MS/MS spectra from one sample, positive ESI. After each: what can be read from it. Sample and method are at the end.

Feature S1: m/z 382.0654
(147.0442, 1.000) [C9H7O2+]; (365.0388, 0.706) [C17H18BrO4+ loss of NH3]; (223.1121, 0.350) [C16H15O+]; (239.1069, 0.350) [C16H15O2+]; (273.1489, 0.226) [C17H21O3+]; (347.0280, 0.212) [C17H16BrO3+ loss of H2O + NH3]; (319.0332, 0.200) [C16H16BrO2+ loss of CH5NO2]; (301.0224, 0.123) [C16H14BrO+ loss of CH7NO3]; (222.1043, 0.085); (93.0700, 0.082) [C7H9+]; (149.0599, 0.081) [C9H9O2+]; (255.1385, 0.080) [C17H19O2+]; (226.9704, 0.076) [C9H8BrO2+]; (245.1539, 0.063) [C16H21O2+]
Interpretation: Likely formula C17H17BrO4 ([M+NH4]+, ion C17H21BrNO4+). Estimated probability 0.95. RT = 577 s

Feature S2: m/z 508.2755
(101.0599, 1.000) [C5H9O2+]; (115.0755, 0.733) [C6H11O2+]; (107.0857, 0.181) [C8H11+]; (473.2574, 0.178); (135.0806, 0.172) [C9H11O+]; (133.1016, 0.156) [C10H13+]; (109.1012, 0.149) [C8H13+]; (95.0855, 0.137) [C7H11+]; (129.0183, 0.131) [C5H5O4+]; (95.0491, 0.123) [C6H7O+]; (121.1014, 0.123) [C9H13+]; (145.1015, 0.116) [C11H13+]; (93.0704, 0.114) [C7H9+]; (81.0702, 0.109) [C6H9+]
Interpretation: Best ion formula, uncertain: C23H42NO11+. Estimated probability 0.54. RT = 561 s

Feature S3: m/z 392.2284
(215.1281, 1.000) [C11H19O4+]; (115.0755, 0.508) [C6H11O2+]; (143.0704, 0.490) [C7H11O3+]; (111.0442, 0.488) [C6H7O2+]; (161.0811, 0.440) [C7H13O4+]; (129.0548, 0.237) [C6H9O3+]; (183.1021, 0.125) [C10H15O3+]; (157.0134, 0.107) [C6H5O5+]; (83.0494, 0.084) [C5H7O+]; (149.0236, 0.083) [C8H5O3+]; (357.2064, 0.077); (97.0650, 0.074) [C6H9O+]; (139.0027, 0.067); (375.1750, 0.061)
Interpretation: Likely formula C18H30O8 ([M+NH4]+, ion C18H34NO8+). Estimated probability 0.97. RT = 574 s.
Candidates for C18H30O8 [M+NH4]+, with the chance of each: COC(=O)CCCCC(=O)OCCCCOC(=O)CCCCC(=O)OC, p=27%; none of these, p=73%

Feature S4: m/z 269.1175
(147.0442, 1.000) [C9H7O2+]; (223.1122, 0.409) [C16H15O+ loss of CH2O2]; (149.0599, 0.212) [C9H9O2+]; (208.0885, 0.188) [C15H12O+•]; (173.0599, 0.100) [C11H9O2+ loss of C6H8O]; (105.0701, 0.056) [C8H9+]; (81.0702, 0.056) [C6H9+]; (241.1223, 0.043) [C16H17O2+ loss of CO]; (195.1173, 0.042) [C15H15+ loss of C2H2O3]; (91.0543, 0.037); (95.0856, 0.037); (225.1273, 0.036); (251.1064, 0.034); (121.1015, 0.033)
Interpretation: The ion is C17H17O3+. Estimated probability 1.00. RT = 533 s

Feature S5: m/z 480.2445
(101.0599, 1.000) [C5H9O2+]; (115.0756, 0.689) [C6H11O2+]; (129.0185, 0.107) [C5H5O4+]; (157.0136, 0.064) [C6H5O5+]; (185.0814, 0.054) [C9H13O4+]; (285.1333, 0.035)
Interpretation: Likely formula C21H34O11 ([M+NH4]+, ion C21H38NO11+). Estimated probability 0.72. RT = 562 s

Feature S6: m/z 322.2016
(305.1751, 1.000) [C18H25O4+ loss of NH3]; (129.0184, 0.667) [C5H5O4+]; (259.1703, 0.612) [C17H23O2+ loss of CH5NO2]; (185.0811, 0.430) [C9H13O4+]; (167.1069, 0.375) [C10H15O2+]; (287.1644, 0.353) [C18H23O3+ loss of H2O + NH3]; (165.0912, 0.186) [C10H13O2+]; (241.1590, 0.168) [C17H21O+ loss of CH7NO3]; (153.0914, 0.140) [C9H13O2+]; (107.0856, 0.124) [C8H11+]; (179.0706, 0.118) [C10H11O3+]; (187.1331, 0.105) [C10H19O3+]; (93.0700, 0.092) [C7H9+]; (157.0131, 0.091)
Interpretation: Likely formula C18H24O4 ([M+NH4]+, ion C18H28NO4+). Estimated probability 0.99. RT = 553 s

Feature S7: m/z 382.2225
(273.1488, 1.000) [C17H21O3+]; (147.0442, 0.823) [C9H7O2+]; (365.0387, 0.511); (239.1070, 0.275); (223.1121, 0.272); (255.1383, 0.240) [C17H19O2+]; (245.1538, 0.217) [C16H21O2+]; (305.1750, 0.214) [C18H25O4+ loss of C2H7NO2]; (347.0282, 0.184); (319.0331, 0.151); (291.1595, 0.128) [C17H23O4+ loss of C3H9NO2]; (221.0971, 0.075); (227.1433, 0.069); (301.0226, 0.059)
Interpretation: Likely formula C20H28O6 ([M+NH4]+, ion C20H32NO6+). Estimated probability 0.99. RT = 579 s

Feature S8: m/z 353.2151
(307.2095, 1.000) [C19H31OS+ loss of CH2O2]; (353.2152, 0.834) [C20H33O3S+ (precursor)]; (109.1013, 0.125) [C8H13+]; (135.1170, 0.107) [C10H15+]; (231.2111, 0.095) [C17H27+]; (149.1328, 0.092) [C11H17+]; (257.2265, 0.086) [C19H29+ loss of CH4O3S]; (123.1169, 0.081) [C9H15+]; (121.1013, 0.074) [C9H13+]; (95.0856, 0.062) [C7H11+]; (107.0857, 0.058) [C8H11+]; (147.1171, 0.049) [C11H15+]; (81.0700, 0.041) [C6H9+]; (225.1301, 0.040)
Interpretation: Likely formula C20H32O3S ([M+H]+, ion C20H33O3S+). Estimated probability 0.88. RT = 546 s

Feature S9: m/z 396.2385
(143.0857, 1.000) [C11H11+]; (217.1226, 0.276) [C14H17O2+]; (289.1437, 0.273); (215.1070, 0.139) [C14H15O2+]; (135.1017, 0.130) [C6H15O3+]; (117.0911, 0.110) [C6H13O2+]; (175.0756, 0.061) [C11H11O2+]; (361.2012, 0.036); (89.0598, 0.035); (379.2121, 0.035)
Interpretation: Likely formula C21H30O6 ([M+NH4]+, ion C21H34NO6+). Estimated probability 0.93. RT = 538 s

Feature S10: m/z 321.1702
(95.0857, 1.000) [C7H11+]; (243.1384, 0.951) [C16H19O2+ loss of C2H6O3]; (271.1335, 0.894) [C17H19O3+ loss of CH6O2]; (197.1325, 0.810) [C15H17+]; (183.1172, 0.578) [C14H15+]; (321.1699, 0.572) [C18H25O5+ (precursor)]; (303.1956, 0.501); (81.0702, 0.501) [C6H9+]; (123.0805, 0.494) [C8H11O+]; (179.0705, 0.487) [C10H11O3+]; (133.1014, 0.435) [C10H13+]; (225.1280, 0.432) [C16H17O+ loss of C2H8O4]; (257.1546, 0.431) [C17H21O2+ loss of CH2O2 + H2O]; (303.1596, 0.424) [C18H23O4+ loss of H2O]
Interpretation: The ion is C18H25O5+. Estimated probability 1.00. RT = 548 s

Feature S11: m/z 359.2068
(129.0184, 1.000) [C5H5O4+]; (185.0811, 0.471) [C9H13O4+]; (157.0134, 0.257) [C6H5O5+]; (183.0654, 0.172) [C9H11O4+]; (139.0028, 0.130); (257.1382, 0.053) [C13H21O5+]; (111.0078, 0.047) [C5H3O3+]; (213.0760, 0.035); (147.0289, 0.033)
Interpretation: The ion is C18H31O7+. Likely class: Carboxylic acids and derivatives. Estimated probability 1.00. RT = 567 s

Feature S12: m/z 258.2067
(226.1805, 1.000) [C13H24NO2+ loss of CH4O]; (180.1749, 0.231) [C12H22N+ loss of C2H6O3]; (163.1484, 0.211) [C12H19+ loss of C2H9NO3]; (181.1589, 0.099) [C12H21O+ loss of C2H7NO2]; (81.0701, 0.092) [C6H9+]; (173.1328, 0.084) [C13H17+ loss of CH11NO3]; (208.1698, 0.081) [C13H22NO+ loss of CH6O2]; (95.0857, 0.077) [C7H11+]; (107.0857, 0.077) [C8H11+]; (83.0858, 0.064) [C6H11+]; (121.1013, 0.058) [C9H13+]; (97.1013, 0.048) [C7H13+]; (198.1854, 0.041) [C12H24NO+ loss of C2H4O2]; (93.0701, 0.033)
Interpretation: The ion is C14H28NO3+. Likely class: Fatty Acyls. Estimated probability 1.00. RT = 555 s

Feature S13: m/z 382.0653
(147.0443, 1.000) [C9H7O2+]; (223.1121, 0.833) [C16H15O+]; (365.0390, 0.701) [C17H18BrO4+ loss of NH3]; (239.1071, 0.321) [C16H15O2+]; (347.0284, 0.307) [C17H16BrO3+ loss of H2O + NH3]; (319.0334, 0.179) [C16H16BrO2+ loss of CH5NO2]; (301.0228, 0.163) [C16H14BrO+ loss of CH7NO3]; (149.0601, 0.150) [C9H9O2+]; (267.1020, 0.127); (222.1042, 0.123) [C16H14O+•]; (330.2514, 0.115); (221.0969, 0.100) [C16H13O+]; (347.1855, 0.083); (208.0885, 0.077)
Interpretation: Likely formula C17H17BrO4 ([M+NH4]+, ion C17H21BrNO4+). Estimated probability 0.96. RT = 553 s

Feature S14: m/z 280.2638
(95.0856, 1.000) [C7H11+]; (81.0701, 0.876) [C6H9+]; (245.2267, 0.766) [C18H29+ loss of H2O + NH3]; (263.2372, 0.734) [C18H31O+ loss of NH3]; (109.1013, 0.663) [C8H13+]; (280.2635, 0.522) [C18H34NO+ (precursor)]; (83.0857, 0.481) [C6H11+]; (133.1013, 0.395) [C10H13+]; (97.1013, 0.377) [C7H13+]; (121.1013, 0.355) [C9H13+]; (123.1169, 0.332) [C9H15+]; (147.1170, 0.297) [C11H15+]; (119.0857, 0.277) [C9H11+]; (107.0856, 0.250) [C8H11+]
Interpretation: The ion is C18H34NO+. Likely class: Fatty Acyls. Estimated probability 0.99. RT = 604 s

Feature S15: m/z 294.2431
(277.2165, 1.000) [C18H29O2+ loss of NH3]; (170.1178, 0.786) [C9H16NO2+]; (107.0857, 0.405) [C8H11+]; (93.0700, 0.361) [C7H9+]; (151.1119, 0.319) [C10H15O+]; (81.0701, 0.302) [C6H9+]; (259.2061, 0.277) [C18H27O+ loss of H2O + NH3]; (133.1014, 0.261) [C10H13+]; (95.0856, 0.255) [C7H11+]; (161.1328, 0.249) [C12H17+]; (79.0545, 0.217) [C6H7+]; (95.0492, 0.205) [C6H7O+]; (125.0963, 0.200) [C8H13O+]; (147.1170, 0.197) [C11H15+]
Interpretation: The ion is C18H32NO2+. Estimated probability 0.93. RT = 613 s

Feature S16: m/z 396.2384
(185.0963, 1.000) [C13H13O+]; (129.0700, 0.676) [C10H9+]; (167.0858, 0.548) [C13H11+]; (217.1227, 0.394) [C14H17O2+]; (117.0911, 0.322) [C6H13O2+]; (378.3159, 0.276); (319.1908, 0.266) [C19H27O4+ loss of C2H7NO2]; (289.1441, 0.247); (157.1014, 0.243) [C12H13+]; (229.1224, 0.213); (257.1174, 0.175); (143.0858, 0.156) [C11H11+]; (347.1859, 0.089) [C20H27O5+ loss of CH7NO]; (141.0700, 0.079) [C11H9+]
Interpretation: Likely formula C21H30O6 ([M+NH4]+, ion C21H34NO6+). Estimated probability 0.96. RT = 599 s

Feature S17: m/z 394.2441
(129.0183, 1.000) [C5H5O4+]; (185.0811, 0.749) [C9H13O4+]; (259.1544, 0.141) [C13H23O5+]; (203.0915, 0.115) [C9H15O5+]; (157.0134, 0.066) [C6H5O5+]; (111.0077, 0.044) [C5H3O3+]; (139.0028, 0.032)
Interpretation: Likely formula C18H32O8 ([M+NH4]+, ion C18H36NO8+). Estimated probability 0.99. RT = 563 s

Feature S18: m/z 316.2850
(106.0864, 1.000); (88.0758, 0.442); (95.0856, 0.333) [C7H11+]; (81.0701, 0.315) [C6H9+]; (83.0857, 0.256) [C6H11+]; (97.1013, 0.245) [C7H13+]; (245.2268, 0.227) [C18H29+ loss of H9NO3]; (109.1013, 0.214) [C8H13+]; (263.2373, 0.205) [C18H31O+ loss of 2 H2O + NH3]; (85.1014, 0.182) [C6H13+]; (123.1169, 0.144) [C9H15+]; (299.2584, 0.121) [C18H35O3+ loss of NH3]; (133.1013, 0.119) [C10H13+]; (111.1169, 0.118) [C8H15+]
Interpretation: The ion is C18H38NO3+. Estimated probability 0.99. RT = 576 s

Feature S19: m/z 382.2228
(129.0700, 1.000) [C10H9+]; (157.1015, 0.331) [C12H13+]; (117.0911, 0.291) [C6H13O2+]; (319.1906, 0.271) [C19H27O4+ loss of CH5NO2]; (203.1068, 0.268) [C13H15O2+]; (185.0963, 0.260) [C13H13O+]; (275.1281, 0.216); (347.1851, 0.184) [C20H27O5+ loss of H2O + NH3]; (135.1017, 0.157) [C6H15O3+]; (101.0598, 0.155) [C5H9O2+]; (365.1967, 0.142) [C20H29O6+ loss of NH3]; (229.1226, 0.104); (333.1693, 0.089) [C19H25O5+ loss of CH7NO]; (365.0327, 0.085)
Interpretation: Likely formula C20H28O6 ([M+NH4]+, ion C20H32NO6+). Estimated probability 0.96. RT = 534 s

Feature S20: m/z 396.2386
(143.0857, 1.000) [C11H11+]; (189.0912, 0.448) [C12H13O2+]; (101.0598, 0.158) [C5H9O2+]; (289.1439, 0.127); (117.0911, 0.118) [C6H13O2+]; (171.1170, 0.115) [C13H15+]; (217.1227, 0.098) [C14H17O2+]; (333.2064, 0.087) [C20H29O4+ loss of CH5NO2]; (199.1118, 0.078) [C14H15O+]; (347.1857, 0.059) [C20H27O5+ loss of CH7NO]; (227.1071, 0.055); (379.2130, 0.052) [C21H31O6+ loss of NH3]; (361.2017, 0.044) [C21H29O5+ loss of H2O + NH3]; (263.1281, 0.035)
Interpretation: Likely formula C21H30O6 ([M+NH4]+, ion C21H34NO6+). Estimated probability 0.85. RT = 565 s

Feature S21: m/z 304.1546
(147.0442, 1.000) [C9H7O2+]; (223.1122, 0.774) [C16H15O+ loss of CH7NO3]; (287.1281, 0.364) [C17H19O4+ loss of NH3]; (269.1175, 0.277) [C17H17O3+ loss of H2O + NH3]; (241.1225, 0.240) [C16H17O2+ loss of CH5NO2]; (149.0599, 0.198) [C9H9O2+]; (163.0755, 0.135) [C10H11O2+]; (173.0599, 0.088) [C11H9O2+]; (135.0805, 0.087) [C9H11O+]; (195.1016, 0.078) [C11H15O3+]; (255.1230, 0.073); (208.0884, 0.068); (227.1278, 0.062) [C12H19O4+ loss of C5H3N]; (107.0856, 0.030)
Interpretation: Likely formula C17H18O4 ([M+NH4]+, ion C17H22NO4+). Estimated probability 0.94. RT = 537 s

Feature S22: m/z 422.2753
(129.0184, 1.000) [C5H5O4+]; (185.0811, 0.952) [C9H13O4+]; (259.1544, 0.290) [C13H23O5+]; (101.0599, 0.255) [C5H9O2+]; (359.2079, 0.196) [C18H31O7+ loss of C2H9NO]; (266.9609, 0.196); (157.0135, 0.165) [C6H5O5+]; (341.1970, 0.143) [C18H29O6+ loss of C2H11NO2]; (377.2638, 0.141); (93.0701, 0.127) [C7H9+]; (359.0237, 0.091); (405.0291, 0.090); (102.0632, 0.089); (257.1384, 0.053)
Interpretation: Likely formula C20H36O8 ([M+NH4]+, ion C20H40NO8+). Likely class: Carboxylic acids and derivatives. Estimated probability 0.95. RT = 571 s

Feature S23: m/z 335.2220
(271.2059, 1.000) [C19H27O+ loss of CH2O2 + H2O]; (289.2166, 0.669) [C19H29O2+ loss of CH2O2]; (219.1018, 0.376) [C13H15O3+]; (317.2114, 0.333) [C20H29O3+ loss of H2O]; (173.0963, 0.291) [C12H13O+]; (257.1543, 0.256) [C17H21O2+ loss of C3H10O2]; (121.1012, 0.244) [C9H13+]; (109.1014, 0.224) [C8H13+]; (107.0856, 0.224) [C8H11+]; (119.0856, 0.199) [C9H11+]; (133.1012, 0.190) [C10H13+]; (147.1170, 0.188) [C11H15+]; (145.1013, 0.181) [C11H13+]; (95.0857, 0.175) [C7H11+]
Interpretation: The ion is C20H31O4+. Estimated probability 1.00. RT = 540 s

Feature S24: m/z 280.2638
(95.0856, 1.000) [C7H11+]; (81.0701, 0.875) [C6H9+]; (263.2374, 0.804) [C18H31O+ loss of NH3]; (245.2267, 0.762) [C18H29+ loss of H2O + NH3]; (109.1013, 0.704) [C8H13+]; (280.2649, 0.549) [C18H34NO+ (precursor)]; (83.0857, 0.394) [C6H11+]; (97.1013, 0.379) [C7H13+]; (121.1013, 0.377) [C9H13+]; (133.1013, 0.372) [C10H13+]; (123.1169, 0.348) [C9H15+]; (119.0856, 0.306) [C9H11+]; (147.1169, 0.297) [C11H15+]; (161.1326, 0.295)
Interpretation: The ion is C18H34NO+. Likely class: Fatty Acyls. Estimated probability 0.99. RT = 617 s

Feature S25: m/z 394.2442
(129.0184, 1.000) [C5H5O4+]; (185.0811, 0.705) [C9H13O4+]; (157.0134, 0.144) [C6H5O5+]; (341.1968, 0.135) [C18H29O6+ loss of 2 H2O + NH3]; (259.1542, 0.120) [C13H23O5+]; (359.2113, 0.095); (139.0027, 0.068); (203.0913, 0.050) [C9H15O5+]; (111.0078, 0.048) [C5H3O3+]; (183.0654, 0.033); (183.1747, 0.033); (213.0757, 0.033)
Interpretation: Likely formula C18H32O8 ([M+NH4]+, ion C18H36NO8+). Likely class: Carboxylic acids and derivatives. Estimated probability 0.98. RT = 577 s

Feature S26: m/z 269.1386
(149.0963, 1.000) [C10H13O+]; (121.1013, 0.554) [C9H13+]; (177.0912, 0.516) [C11H13O2+ loss of C3H8O3]; (209.1173, 0.390) [C12H17O3+ loss of C2H4O2]; (181.1225, 0.103) [C11H17O2+ loss of C3H4O3]; (237.1122, 0.096) [C13H17O4+ loss of CH4O]; (191.1068, 0.095) [C12H15O2+ loss of C2H6O3]; (241.1433, 0.082) [C13H21O4+ loss of CO]; (83.0857, 0.056) [C6H11+]; (93.0701, 0.046) [C7H9+]; (109.1013, 0.046) [C8H13+]; (131.0856, 0.045) [C10H11+]; (95.0856, 0.040); (107.0857, 0.039)
Interpretation: The ion is C14H21O5+. Estimated probability 1.00. RT = 564 s

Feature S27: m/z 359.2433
(83.0858, 1.000) [C6H11+]; (155.0705, 0.911) [C8H11O3+]; (81.0701, 0.584) [C6H9+]; (101.0962, 0.577) [C6H13O+]; (127.0755, 0.492) [C7H11O2+]; (341.2357, 0.275); (173.0810, 0.198) [C8H13O4+]; (109.0650, 0.197) [C7H9O+]; (226.2167, 0.170); (255.1585, 0.160) [C14H23O4+]; (241.1422, 0.152); (95.0857, 0.097) [C7H11+]; (107.0859, 0.094) [C8H11+]; (109.1013, 0.088) [C8H13+]
Interpretation: Likely formula C19H34O6 ([M+H]+, ion C19H35O6+). Estimated probability 0.83. RT = 536 s

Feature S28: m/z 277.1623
(277.1621, 1.000) [C17H25OS+ (precursor)]; (203.0891, 0.307) [C13H15S+ loss of C4H10O]; (189.0735, 0.245) [C12H13S+ loss of C5H12O]; (175.0578, 0.163) [C11H11S+]; (217.1049, 0.148) [C14H17S+ loss of C3H8O]; (161.0422, 0.079) [C10H9S+]; (245.1543, 0.043); (177.0734, 0.043) [C11H13S+]; (89.0598, 0.038); (163.0579, 0.035) [C10H11S+]; (83.0858, 0.035) [C6H11+]; (231.1202, 0.033) [C15H19S+ loss of C2H6O]; (107.0857, 0.031) [C8H11+]; (149.0421, 0.028) [C9H9S+]
Interpretation: The ion is C17H25OS+. Estimated probability 0.91. RT = 609 s

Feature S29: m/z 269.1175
(147.0443, 1.000) [C9H7O2+]; (223.1122, 0.459) [C16H15O+ loss of CH2O2]; (208.0886, 0.197) [C15H12O+•]; (149.0599, 0.194) [C9H9O2+]; (251.1645, 0.150); (173.0599, 0.102) [C11H9O2+ loss of C6H8O]; (81.0702, 0.072) [C6H9+]; (97.0650, 0.062) [C6H9O+]; (95.0857, 0.055) [C7H11+]; (269.1189, 0.047) [C17H17O3+ (precursor)]; (195.1177, 0.046) [C15H15+ loss of C2H2O3]; (93.0701, 0.045) [C7H9+]; (209.0970, 0.043) [C15H13O+ loss of C2H4O2]; (191.1429, 0.040)
Interpretation: The ion is C17H17O3+. Estimated probability 1.00. RT = 539 s

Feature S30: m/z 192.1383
(119.0492, 1.000) [C8H7O+ loss of C4H11N]; (192.1383, 0.836) [C12H18NO+ (precursor)]; (100.0757, 0.057) [C5H10NO+ loss of C7H8]
Interpretation: The ion is C12H18NO+. Likely class: Benzene and substituted derivatives. Estimated probability 1.00. RT = 606 s

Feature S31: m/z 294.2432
(179.1432, 1.000) [C12H19O+]; (99.0805, 0.552) [C6H11O+]; (277.2162, 0.485) [C18H29O2+ loss of NH3]; (161.1327, 0.433) [C12H17+]; (196.1698, 0.407) [C12H22NO+ loss of C6H10O]; (135.1169, 0.362) [C10H15+]; (151.1118, 0.338) [C10H15O+]; (93.0700, 0.332) [C7H9+]; (81.0701, 0.329) [C6H9+]; (95.0856, 0.328) [C7H11+]; (121.1013, 0.291) [C9H13+]; (107.0856, 0.257) [C8H11+]; (119.0856, 0.179) [C9H11+]; (259.2060, 0.178) [C18H27O+ loss of H2O + NH3]
Interpretation: The ion is C18H32NO2+. Estimated probability 0.99. RT = 601 s

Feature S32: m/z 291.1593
(153.0913, 1.000) [C9H13O2+]; (151.0757, 0.947) [C9H11O2+]; (227.1434, 0.759) [C16H19O+ loss of CH2O2 + H2O]; (245.1542, 0.742) [C16H21O2+ loss of CH2O2]; (291.1603, 0.732) [C17H23O4+ (precursor)]; (273.1501, 0.660); (107.0856, 0.488) [C8H11+]; (171.0809, 0.464) [C12H11O+]; (81.0702, 0.452) [C6H9+]; (93.0701, 0.449) [C7H9+]; (123.0807, 0.441) [C8H11O+]; (273.1861, 0.372); (95.0857, 0.355) [C7H11+]; (199.1485, 0.345) [C15H19+ loss of C2H4O4]
Interpretation: The ion is C17H23O4+. Estimated probability 1.00. RT = 542 s

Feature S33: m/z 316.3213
(316.3222, 1.000) [C19H42NO2+ (precursor)]; (106.0863, 0.241); (81.0701, 0.173) [C6H9+]; (95.0856, 0.167) [C7H11+]; (97.1013, 0.128) [C7H13+]; (83.0857, 0.123) [C6H11+]; (245.2266, 0.116); (88.0758, 0.109); (109.1013, 0.108) [C8H13+]; (263.2373, 0.102); (123.1169, 0.069) [C9H15+]; (133.1013, 0.064); (85.1014, 0.062) [C6H13+]; (299.2583, 0.056)
Interpretation: The ion is C19H42NO2+. Estimated probability 0.91. RT = 575 s

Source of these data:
Source given for the study: environmental samples
Instrument: Q Exactive
Study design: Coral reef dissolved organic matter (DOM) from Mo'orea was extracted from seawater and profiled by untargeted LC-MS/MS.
Setting: coral reef, Mo'orea
Material: seawater DOM (PPL extract)
Method: Q Exactive LC-MS/MS, PPL extract
Study: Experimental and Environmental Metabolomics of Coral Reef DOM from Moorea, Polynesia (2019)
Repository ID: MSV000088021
